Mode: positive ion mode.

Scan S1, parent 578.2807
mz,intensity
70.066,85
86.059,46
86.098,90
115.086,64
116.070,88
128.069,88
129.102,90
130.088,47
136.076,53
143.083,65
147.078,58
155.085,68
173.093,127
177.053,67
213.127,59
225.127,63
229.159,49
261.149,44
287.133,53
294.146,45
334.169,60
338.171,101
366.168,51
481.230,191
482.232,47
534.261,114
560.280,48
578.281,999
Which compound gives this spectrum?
C25H41N5NaO9+; most likely C25H41N5O9 as [M+Na]+. No structure assigned. Another ion of the same compound would help confirm this. Observed at 176 s.

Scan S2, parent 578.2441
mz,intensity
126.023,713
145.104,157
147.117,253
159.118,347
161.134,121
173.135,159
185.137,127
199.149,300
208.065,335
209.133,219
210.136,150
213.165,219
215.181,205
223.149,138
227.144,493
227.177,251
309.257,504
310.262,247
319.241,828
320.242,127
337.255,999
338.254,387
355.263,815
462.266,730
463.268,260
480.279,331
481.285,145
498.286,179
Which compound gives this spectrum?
Fragment formulas: 355.263 C24H35O2+, 337.255 C24H33O+. The ion is C26H44NO9S2+. Observed at 250 s.

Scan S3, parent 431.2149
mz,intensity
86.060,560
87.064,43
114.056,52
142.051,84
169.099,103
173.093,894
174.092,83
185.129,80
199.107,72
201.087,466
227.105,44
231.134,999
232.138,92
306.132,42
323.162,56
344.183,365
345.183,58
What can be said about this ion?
Assigned ions: 231.134 C10H19N2O4+, 173.093 C7H13N2O3+, 86.060 C4H8NO+. C18H31N4O8+; most likely C18H30N4O8 as [M+H]+. No structure assigned. Observed at 30 s.
Ranked candidates for C18H30N4O8 [M+H]+: CC(C)C(NC(=O)C1CC(O)CN1C(=O)C1CC(O)CN1C(=O)C(N)CO)C(=O)O (in silico) (0.20); other (0.80)

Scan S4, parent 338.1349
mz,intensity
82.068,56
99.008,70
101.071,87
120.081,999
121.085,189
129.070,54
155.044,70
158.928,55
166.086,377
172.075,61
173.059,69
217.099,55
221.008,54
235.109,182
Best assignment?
Fragments: 235.109 C12H15N2O3+, 217.099 C12H13N2O2+, 166.086 C9H12NO2+, 120.081 C8H10N+, 101.071 C4H9N2O+, 99.008 C4H3O3+. The ion is C15H20N3O6+. Observed at 105 s.

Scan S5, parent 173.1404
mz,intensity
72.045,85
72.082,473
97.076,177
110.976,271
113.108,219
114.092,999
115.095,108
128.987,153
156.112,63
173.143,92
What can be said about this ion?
Assigned ions: 114.092 C6H12NO+, 72.082 C4H10N+. C7H17N4O+; most likely C7H16N4O as [M+H]+. No structure assigned. Observed at 20 s.
Ranked candidates for C7H16N4O [M+H]+: Acetylagmatine, CC(=O)NCCCCNC(=N)N (0.28); other (0.72)

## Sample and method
Organism: Acinonyx jubatus
Mass spectrometer: maXis
Preparation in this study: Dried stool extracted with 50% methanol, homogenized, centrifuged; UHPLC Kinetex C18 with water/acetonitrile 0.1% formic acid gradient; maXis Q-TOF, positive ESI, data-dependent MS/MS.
This injection: health: healthy; treatment: Special Beef diet; material: feces
Dataset: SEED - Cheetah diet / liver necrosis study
